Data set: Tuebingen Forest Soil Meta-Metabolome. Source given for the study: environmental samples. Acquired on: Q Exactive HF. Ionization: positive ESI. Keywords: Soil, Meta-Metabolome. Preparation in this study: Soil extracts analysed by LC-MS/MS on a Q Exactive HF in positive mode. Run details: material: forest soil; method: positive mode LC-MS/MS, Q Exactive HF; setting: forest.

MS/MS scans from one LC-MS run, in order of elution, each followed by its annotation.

{"id": "F1", "precursor": 205.1222, "precursor_charge": "1+", "retention_time_s": 311, "peaks": [[69.034,37,"C4H5O+"],[81.070,58,"C6H9+"],[93.070,50,"C7H9+"],[95.086,73,"C7H11+"],[105.070,73,"C8H9+"],[107.086,61,"C8H11+ (loss of C5H6O2)"],[109.065,63,"C7H9O+ (loss of C6H8O)"],[109.101,100,"C8H13+ (loss of C5H4O2)"],[111.081,61,"C7H11O+ (loss of C6H6O)"],[119.086,83,"C9H11+ (loss of C4H6O2)"],[121.101,50],[131.086,42],[133.101,52],[145.101,60],[147.081,39,"C10H11O+ (loss of C3H6O)"],[147.117,71],[149.095,43,"C10H13O+ (loss of C3H4O)"],[159.117,62],[161.133,80,"C12H17+ (loss of CO2)"],[184.970,39],[189.127,41],[205.122,74,"C13H17O2+ (precursor)"]]}
-> Ion formula C13H17O2+; adduct and structure open. Estimated probability 0.99.

{"id": "F2", "precursor": 464.3006, "precursor_charge": "1+", "retention_time_s": 311, "peaks": [[74.097,53,"C4H12N+"],[76.040,33,"C2H6NO2+"],[81.070,14,"C6H9+"],[93.070,14,"C7H9+"],[95.086,16,"C7H11+"],[107.086,14,"C8H11+"],[119.086,16,"C9H11+"],[121.101,14],[157.101,17,"C12H13+"],[183.117,14,"C14H15+"],[199.148,26,"C15H19+"],[209.132,39,"C16H17+"],[227.143,44,"C16H19O+"],[235.148,30,"C18H19+"],[253.159,23,"C18H21O+"],[317.226,49,"C24H29+"],[318.230,15],[335.236,100,"C24H31O+"],[336.240,30],[353.247,35,"C24H33O2+"],[410.268,21,"C26H36NO3+ (loss of 3 H2O)"],[428.279,20,"C26H38NO4+ (loss of 2 H2O)"]]}
-> Likely formula C26H41NO6 ([M+H]+, ion C26H42NO6+). Class: Steroids and steroid derivatives. Estimated probability 0.92.
Chance of each structure for C26H41NO6 [M+H]+: 7-oxo-glycodeoxycholate, CC(CCC(=O)NCC(=O)O)C1CCC2C3C(=O)CC4CC(O)CCC4(C)C3CC(O)C12C 0.50 | other 0.50

{"id": "F3", "precursor": 375.2140, "precursor_charge": "1+", "retention_time_s": 312, "peaks": [[67.055,10,"C5H7+"],[74.097,48],[81.070,17,"C6H9+"],[93.070,13,"C7H9+"],[95.086,18,"C7H11+"],[107.086,20,"C8H11+"],[109.065,8,"C7H9O+"],[109.102,15,"C8H13+"],[119.086,11,"C9H11+"],[121.102,13],[135.081,9,"C9H11O+"],[143.086,8,"C11H11+"],[145.101,9],[159.117,9],[187.077,10],[297.039,17],[339.194,16],[357.075,8],[357.204,53,"C20H30NaO4+ (loss of H2O)"],[358.207,18],[359.221,17],[375.215,100,"C20H32NaO5+ (precursor)"]]}
-> Likely formula C20H32O5 ([M+Na]+, ion C20H32NaO5+). Estimated probability 0.94.

{"id": "F4", "precursor": 275.2004, "precursor_charge": "1+", "retention_time_s": 312, "peaks": [[79.055,12,"C6H7+"],[81.070,34,"C6H9+"],[93.070,23,"C7H9+"],[95.086,100,"C7H11+"],[105.070,14,"C8H9+"],[107.086,46,"C8H11+"],[109.065,21,"C7H9O+"],[109.101,28,"C8H13+"],[119.086,17,"C9H11+"],[121.101,98],[123.081,29,"C8H11O+"],[133.101,20],[135.117,16],[139.112,20,"C9H15O+"],[147.117,20],[159.117,13],[167.107,13,"C10H15O2+"],[173.133,22,"C13H17+"],[213.164,15,"C16H21+ (loss of C2H6O2)"],[229.195,35,"C17H25+ (loss of CH2O2)"],[231.174,24,"C16H23O+ (loss of C2H4O)"],[275.200,13,"C18H27O2+ (precursor)"]]}
-> Ion formula C18H27O2+; adduct and structure open. Estimated probability 1.00.

{"id": "F5", "precursor": 454.3140, "precursor_charge": "1+", "retention_time_s": 313, "peaks": [[57.071,11,"C4H9+"],[67.055,5,"C5H7+"],[69.070,5,"C5H9+"],[74.097,100],[81.070,9,"C6H9+"],[93.070,8,"C7H9+"],[95.086,11,"C7H11+"],[105.070,5,"C8H9+"],[107.086,11,"C8H11+"],[109.065,5,"C7H9O+"],[109.101,8,"C8H13+"],[119.086,8,"C9H11+"],[121.101,11],[133.101,7],[135.117,7],[145.102,6],[147.116,5],[159.117,6],[173.133,5,"C13H17+"],[218.217,8],[397.292,10],[454.317,10,"C25H44NO6+ (precursor)"]]}
-> Ion formula C25H44NO6+; adduct and structure open. Estimated probability 0.97.

{"id": "F6", "precursor": 171.1491, "precursor_charge": "1+", "retention_time_s": 314, "peaks": [[55.055,16,"C4H7+"],[57.034,64,"C3H5O+"],[72.045,100,"C3H6NO+ (loss of C6H13N)"],[83.086,27,"C6H11+ (loss of C3H8N2O)"],[89.071,89,"C3H9N2O+ (loss of C6H10)"],[117.070,15],[118.065,9],[122.019,9],[129.070,9],[131.086,39],[131.930,8],[132.065,7],[132.080,23],[143.085,18],[145.065,8],[145.101,19],[146.081,37],[148.977,13],[149.940,17],[150.014,15],[156.093,15],[171.149,79,"C9H19N2O+ (precursor)"]]}
-> Likely formula C9H18N2O ([M+H]+, ion C9H19N2O+). Estimated probability 0.91.

{"id": "F7", "precursor": 293.2109, "precursor_charge": "1+", "retention_time_s": 315, "peaks": [[55.055,35,"C4H7+"],[67.055,86,"C5H7+"],[69.071,49,"C5H9+"],[71.050,28,"C4H7O+"],[79.055,42,"C6H7+"],[81.070,100,"C6H9+"],[83.086,29,"C6H11+"],[91.055,29,"C7H7+"],[93.070,67,"C7H9+"],[95.086,88,"C7H11+"],[105.070,31,"C8H9+"],[107.086,49,"C8H11+"],[109.101,59,"C8H13+"],[119.086,33,"C9H11+"],[121.101,58],[131.085,28],[133.101,37],[135.117,26],[147.117,32],[149.096,23,"C10H13O+"],[275.200,31,"C18H27O2+ (loss of H2O)"],[293.211,35,"C18H29O3+ (precursor)"]]}
-> Ion formula C18H29O3+; adduct and structure open. Class: Fatty Acyls. Estimated probability 1.00.

{"id": "F8", "precursor": 426.3212, "precursor_charge": "1+", "retention_time_s": 316, "peaks": [[57.071,10,"C4H9+"],[74.097,100],[75.100,5],[95.086,5,"C7H11+"],[107.086,5,"C8H11+"]]}
-> Ion formula C24H44NO5+; adduct and structure open. Estimated probability 0.99.

{"id": "F9", "precursor": 291.2317, "precursor_charge": "1+", "retention_time_s": 317, "peaks": [[55.055,30,"C4H7+"],[57.071,91,"C4H9+"],[67.055,73,"C5H7+"],[69.071,55,"C5H9+"],[79.055,46,"C6H7+"],[81.070,100,"C6H9+"],[83.086,25,"C6H11+"],[91.055,41,"C7H7+"],[93.070,79,"C7H9+"],[95.086,81,"C7H11+"],[105.070,53,"C8H9+"],[107.086,67,"C8H11+"],[109.102,49,"C8H13+"],[119.086,52,"C9H11+"],[121.101,64],[131.086,30],[133.101,51],[135.117,38],[145.101,28],[147.117,47],[149.096,56,"C10H13O+"],[291.232,64,"C19H31O2+ (precursor)"]]}
-> Ion formula C19H31O2+; adduct and structure open. Class: Fatty Acyls. Estimated probability 1.00.

{"id": "F10", "precursor": 309.2423, "precursor_charge": "1+", "retention_time_s": 318, "peaks": [[55.055,36,"C4H7+"],[57.071,86,"C4H9+"],[67.055,58,"C5H7+"],[69.071,75,"C5H9+"],[71.086,35,"C5H11+"],[74.097,61],[79.055,36,"C6H7+"],[81.070,100,"C6H9+"],[83.086,51,"C6H11+"],[91.054,28,"C7H7+"],[93.070,59,"C7H9+"],[95.086,95,"C7H11+"],[105.070,38,"C8H9+"],[107.050,30,"C7H7O+"],[107.086,50,"C8H11+"],[109.101,52,"C8H13+"],[119.086,39,"C9H11+"],[121.101,39],[131.086,28],[133.101,54],[137.060,46,"C8H9O2+"],[217.923,37]]}
-> Ion formula C19H33O3+; adduct and structure open. Estimated probability 1.00.

{"id": "F11", "precursor": 261.2212, "precursor_charge": "1+", "retention_time_s": 319, "peaks": [[67.055,44,"C5H7+"],[69.070,19,"C5H9+"],[79.055,41,"C6H7+"],[81.070,61,"C6H9+"],[91.055,22,"C7H7+"],[93.070,57,"C7H9+"],[95.086,59,"C7H11+"],[105.070,27,"C8H9+"],[107.086,51,"C8H11+"],[109.101,32,"C8H13+"],[119.086,27,"C9H11+"],[121.101,71],[131.086,19],[133.101,27],[135.117,48],[145.101,24],[147.117,34],[149.133,21,"C11H17+"],[159.117,18],[161.132,29,"C12H17+"],[243.211,23,"C18H27+ (loss of H2O)"],[261.221,100,"C18H29O+ (precursor)"]]}
-> Ion formula C18H29O+; adduct and structure open. Estimated probability 1.00.

{"id": "F12", "precursor": 424.3265, "precursor_charge": "1+", "retention_time_s": 319, "peaks": [[57.071,9,"C4H9+"],[67.055,9,"C5H7+"],[69.071,7,"C5H9+"],[74.097,100],[81.070,20,"C6H9+"],[83.086,6,"C6H11+"],[93.070,9,"C7H9+"],[95.086,20,"C7H11+"],[105.070,5,"C8H9+"],[107.086,11,"C8H11+"],[109.101,14,"C8H13+"],[119.086,6,"C9H11+"],[121.101,9],[123.117,8],[133.101,9],[145.101,5],[147.116,7],[159.117,7],[217.792,7],[261.220,6],[279.232,21,"C18H31O2+"],[280.235,6]]}
-> Ion formula C21H46NO7+; adduct and structure open. Another ion of the same compound would help confirm this. Estimated probability 0.96.

{"id": "F13", "precursor": 273.1483, "precursor_charge": "1+", "retention_time_s": 320, "peaks": [[69.071,7,"C5H9+"],[81.070,9,"C6H9+"],[93.070,7,"C7H9+"],[95.086,11,"C7H11+"],[105.070,7,"C8H9+"],[107.049,11,"C7H7O+"],[107.086,10,"C8H11+"],[109.101,6,"C8H13+"],[121.065,8,"C8H9O+"],[133.065,32,"C9H9O+"],[133.101,6],[145.101,7],[147.080,17,"C10H11O+"],[159.080,8,"C11H11O+"],[171.081,34,"C12H11O+"],[173.097,8,"C12H13O+"],[185.096,7,"C13H13O+ (loss of C4H8O2)"],[187.111,6,"C13H15O+ (loss of C4H6O2)"],[227.143,100,"C16H19O+ (loss of CH2O2)"],[228.147,22],[229.159,8,"C16H21O+ (loss of CO2)"],[273.148,23,"C17H21O3+ (precursor)"]]}
-> Ion formula C17H21O3+; adduct and structure open. Estimated probability 1.00.

{"id": "F14", "precursor": 246.2426, "precursor_charge": "1+", "retention_time_s": 323, "peaks": [[57.071,6,"C4H9+"],[70.066,7],[71.086,2,"C5H11+"],[81.071,1,"C6H9+"],[85.102,2,"C6H13+"],[88.076,16],[93.070,1,"C7H9+"],[95.086,1,"C7H11+"],[102.092,4],[105.070,1],[106.087,11],[107.085,1,"C8H11+"],[109.102,1,"C8H13+"],[123.044,1],[145.101,1],[159.117,1],[201.163,1],[202.216,1,"C12H28NO+ (loss of C2H4O)"],[215.093,1],[228.232,9,"C14H30NO+ (loss of H2O)"],[229.235,1],[246.242,100,"C14H32NO2+ (precursor)"]]}
-> Ion formula C14H32NO2+; adduct and structure open. Estimated probability 1.00.

{"id": "F15", "precursor": 424.3055, "precursor_charge": "1+", "retention_time_s": 325, "peaks": [[57.071,10,"C4H9+"],[74.097,100],[75.100,4],[81.070,8,"C6H9+"],[93.070,4,"C7H9+"],[95.086,6,"C7H11+"],[107.086,5,"C8H11+"],[109.102,5,"C8H13+"],[119.086,5,"C9H11+"],[121.101,4],[133.101,6],[145.101,4],[159.117,4]]}
-> Ion formula C24H42NO5+; adduct and structure open. Estimated probability 0.99.

{"id": "F16", "precursor": 347.2425, "precursor_charge": "1+", "retention_time_s": 326, "peaks": [[67.055,38,"C5H7+"],[69.071,39,"C5H9+"],[74.097,37],[79.055,34,"C6H7+"],[81.070,81,"C6H9+"],[93.070,58,"C7H9+"],[95.086,100,"C7H11+"],[105.070,38,"C8H9+"],[107.086,60,"C8H11+"],[109.101,69,"C8H13+"],[119.086,54,"C9H11+"],[121.101,61],[131.086,42],[133.101,43],[145.101,39],[147.117,33],[159.117,43],[187.111,45,"C13H15O+"],[275.201,34,"C18H27O2+ (loss of H8O4)"],[283.169,34],[285.184,47],[293.211,38,"C18H29O3+ (loss of 3 H2O)"]]}
-> Likely formula C18H34O6 ([M+H]+, ion C18H35O6+). Estimated probability 0.91.

{"id": "F17", "precursor": 285.1848, "precursor_charge": "1+", "retention_time_s": 328, "peaks": [[69.071,32,"C5H9+"],[81.070,45,"C6H9+"],[93.070,33,"C7H9+"],[95.086,46,"C7H11+"],[105.070,35,"C8H9+"],[107.086,42,"C8H11+"],[109.101,75,"C8H13+"],[119.086,35,"C9H11+"],[131.086,42],[133.101,42],[143.086,38,"C11H11+"],[145.101,43],[147.117,32],[157.101,38,"C12H13+"],[159.117,69],[171.117,41,"C13H15+"],[173.132,43,"C13H17+"],[185.132,70,"C14H17+"],[199.149,32,"C15H19+ (loss of C4H6O2)"],[227.143,77,"C16H19O+ (loss of C3H6O)"],[241.195,94,"C18H25+ (loss of CO2)"],[285.184,100,"C19H25O2+ (precursor)"]]}
-> Ion formula C19H25O2+; adduct and structure open. Estimated probability 1.00.

{"id": "F18", "precursor": 279.2317, "precursor_charge": "1+", "retention_time_s": 330, "peaks": [[55.055,16,"C4H7+"],[67.055,79,"C5H7+"],[69.070,37,"C5H9+"],[71.050,11,"C4H7O+"],[79.055,21,"C6H7+"],[81.070,100,"C6H9+"],[83.086,19,"C6H11+"],[93.070,31,"C7H9+"],[95.086,95,"C7H11+"],[97.065,11,"C6H9O+"],[97.102,11,"C7H13+"],[107.086,26,"C8H11+"],[109.101,55,"C8H13+"],[119.086,11,"C9H11+"],[121.101,29],[123.117,22],[133.101,10],[135.117,22],[147.117,12],[149.132,10,"C11H17+"],[261.221,17,"C18H29O+ (loss of H2O)"],[279.232,29,"C18H31O2+ (precursor)"]]}
-> Ion formula C18H31O2+; adduct and structure open. Estimated probability 1.00.

{"id": "F19", "precursor": 226.1801, "precursor_charge": "1+", "retention_time_s": 330, "peaks": [[55.055,35,"C4H7+"],[57.071,28,"C4H9+"],[67.055,27,"C5H7+"],[69.070,42,"C5H9+"],[79.055,15,"C6H7+"],[81.070,70,"C6H9+"],[83.086,76,"C6H11+"],[93.070,26,"C7H9+"],[95.086,59,"C7H11+"],[97.065,20,"C6H9O+"],[97.102,44,"C7H13+"],[100.076,16,"C5H10NO+"],[107.086,44,"C8H11+"],[111.081,18,"C7H11O+"],[121.101,36],[124.112,16,"C8H14N+"],[163.148,54,"C12H19+ (loss of CH5NO2)"],[180.175,100,"C12H22N+ (loss of CH2O2)"],[181.159,18,"C12H21O+ (loss of CH3NO)"],[181.178,16],[198.185,15],[226.180,78,"C13H24NO2+ (precursor)"]]}
-> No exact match. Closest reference: FA 13:1;O2 ([M+H-H2O]+ 227.1642), shifted by -0.9840 (+HN -O). (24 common, 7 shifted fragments) That gives C13H24NO2+. Most simply O replaced by NH (such as acid to amide), position undetermined. The formula is firmer than the structure.

{"id": "F20", "precursor": 244.1906, "precursor_charge": "1+", "retention_time_s": 331, "peaks": [[55.055,9,"C4H7+"],[57.071,9,"C4H9+"],[67.055,11,"C5H7+"],[69.070,13,"C5H9+"],[81.070,26,"C6H9+"],[83.086,29,"C6H11+"],[93.070,10,"C7H9+"],[95.086,24,"C7H11+"],[97.065,8,"C6H9O+"],[97.102,17,"C7H13+"],[100.076,6,"C5H10NO+"],[107.086,18,"C8H11+"],[111.081,8,"C7H11O+"],[121.101,15],[163.148,28,"C12H19+ (loss of CH7NO3)"],[173.132,9,"C13H17+ (loss of H9NO3)"],[180.175,46,"C12H22N+ (loss of CH2O2 + H2O)"],[181.158,13,"C12H21O+ (loss of CH5NO2)"],[181.178,7],[198.185,11,"C12H24NO+ (loss of CH2O2)"],[226.180,100,"C13H24NO2+ (loss of H2O)"],[227.184,16]]}
-> Likely formula C13H25NO3 ([M+H]+, ion C13H26NO3+). Estimated probability 0.97.
Chance of each structure for C13H25NO3 [M+H]+: 13-amino-13-oxotridecanoic acid, NC(=O)CCCCCCCCCCCC(=O)O (in silico) 0.21 | other 0.79

{"id": "F21", "precursor": 266.1725, "precursor_charge": "1+", "retention_time_s": 331, "peaks": [[67.055,6,"C5H7+"],[81.070,11,"C6H9+"],[93.070,7,"C7H9+"],[95.086,11,"C7H11+"],[105.070,6,"C8H9+"],[107.086,8,"C8H11+"],[109.101,6,"C8H13+"],[119.086,7,"C9H11+"],[121.102,5],[133.101,6],[145.101,5],[155.085,6],[157.101,6,"C12H13+"],[169.101,6],[171.117,6,"C13H15+ (loss of H10NNaO3)"],[183.117,7],[197.132,7],[209.134,6],[211.112,8],[211.147,8],[225.127,7],[266.172,100,"C13H25NNaO3+ (precursor)"]]}
-> Ion formula C13H25NNaO3+; adduct and structure open. Another ion of the same compound would help confirm this. Estimated probability 0.97.

{"id": "F22", "precursor": 180.1746, "precursor_charge": "1+", "retention_time_s": 331, "peaks": [[55.055,30,"C4H7+"],[56.943,7],[69.070,7,"C5H9+"],[72.938,19],[79.055,7,"C6H7+"],[81.070,19,"C6H9+ (loss of C6H13N)"],[83.086,96,"C6H11+ (loss of C6H11N)"],[90.948,9],[93.070,15,"C7H9+ (loss of C5H13N)"],[95.086,12,"C7H11+ (loss of C5H11N)"],[97.969,9],[99.044,7],[100.112,100,"C6H14N+ (loss of C6H8)"],[107.086,13,"C8H11+ (loss of C4H11N)"],[113.964,62],[121.101,20],[131.974,22],[141.958,11],[155.085,8],[159.969,18],[163.148,7,"C12H19+ (loss of NH3)"],[180.174,36,"C12H22N+ (precursor)"]]}
-> Ion formula C12H22N+; adduct and structure open. May be an in-source fragment. Estimated probability 1.00.

{"id": "F23", "precursor": 333.2632, "precursor_charge": "1+", "retention_time_s": 331, "peaks": [[55.055,16,"C4H7+"],[67.055,56,"C5H7+"],[69.070,32,"C5H9+"],[71.050,14,"C4H7O+"],[79.055,16,"C6H7+"],[81.070,100,"C6H9+"],[83.086,20,"C6H11+"],[93.070,35,"C7H9+"],[95.086,100,"C7H11+"],[105.070,18,"C8H9+"],[107.086,35,"C8H11+"],[109.101,59,"C8H13+"],[119.085,21,"C9H11+"],[121.101,33],[123.117,29],[133.101,21],[135.117,21],[145.101,17],[147.117,23],[161.132,16,"C12H17+"],[261.221,24,"C18H29O+ (loss of H8O4)"],[279.232,37,"C18H31O2+ (loss of 3 H2O)"]]}
-> Likely formula C18H36O5 ([M+H]+, ion C18H37O5+). Estimated probability 0.96.
Chance of each structure for C18H36O5 [M+H]+: CCCCCC(O)C(O)CC(O)CCCCCCCCC(=O)O (in silico) 0.05 | 9,10,13-trihydroxystearic acid, CCCCCC(O)CCC(O)C(O)CCCCCCCC(=O)O 0.04 | 9,12,13-trihydroxyoctadecanoic acid, CCCCCC(O)C(O)CCC(O)CCCCCCCC(=O)O (in silico) 0.03 | other 0.88

{"id": "F24", "precursor": 315.1952, "precursor_charge": "1+", "retention_time_s": 333, "peaks": [[81.070,16,"C6H9+"],[93.070,16,"C7H9+"],[95.086,21,"C7H11+"],[107.086,18,"C8H11+"],[109.101,19,"C8H13+"],[119.086,14,"C9H11+"],[131.086,13],[133.101,13],[145.101,48],[147.081,15,"C10H11O+"],[149.096,17,"C10H13O+"],[157.101,15,"C12H13+"],[171.117,14,"C13H15+"],[187.112,17,"C13H15O+"],[189.054,16,"C11H9O3+"],[195.117,24,"C15H15+"],[211.148,17,"C16H19+"],[251.179,32,"C19H23+ (loss of CH2O2 + H2O)"],[269.190,40,"C19H25O+ (loss of CH2O2)"],[271.205,17,"C19H27O+ (loss of CO2)"],[297.185,35,"C20H25O2+ (loss of H2O)"],[315.195,100,"C20H27O3+ (precursor)"]]}
-> Ion formula C20H27O3+; adduct and structure open. Estimated probability 1.00.
Chance of each structure: CC(C)(O)c1ccc2c(c1)C(O)CC1C(C)(C(=O)O)CCCC21C as [M+H-H2O]+ 0.27 | 15-Hydroxy-6-en-dehydroabietic acid, CC(C)(O)c1ccc2c(c1)C=CC1C(C)(C(=O)O)CCCC21C as [M+H]+ 0.04 | CC(C)(O)c1ccc2c(c1)CCC1C(C)(C(=O)O)CCC(O)C21C as [M+H-H2O]+ 0.03 | other 0.66

{"id": "F25", "precursor": 281.1746, "precursor_charge": "1+", "retention_time_s": 336, "peaks": [[55.055,31,"C4H7+"],[67.055,24,"C5H7+"],[69.071,29,"C5H9+"],[72.081,22],[81.070,55,"C6H9+"],[91.055,45,"C7H7+"],[95.086,100,"C7H11+"],[107.049,29,"C7H7O+"],[107.086,22,"C8H11+"],[109.101,38,"C8H13+"],[119.086,22,"C9H11+"],[121.101,26],[123.044,44,"C7H7O2+"],[145.101,25],[149.060,25,"C9H9O2+"],[157.101,21],[161.060,62],[181.101,27,"C14H13+"],[195.117,28,"C15H15+ (loss of CH10O4)"],[211.112,49,"C15H15O+ (loss of CH10O3)"],[218.170,25],[263.163,66,"C16H23O3+ (loss of H2O)"]]}
-> Likely formula C16H24O4 ([M+H]+, ion C16H25O4+). Estimated probability 0.87.
Chance of each structure for C16H24O4 [M+H]+: CC1CCCC=CC2CC(O)CC2C(O)C=CC(=O)O1 0.44 | other 0.56
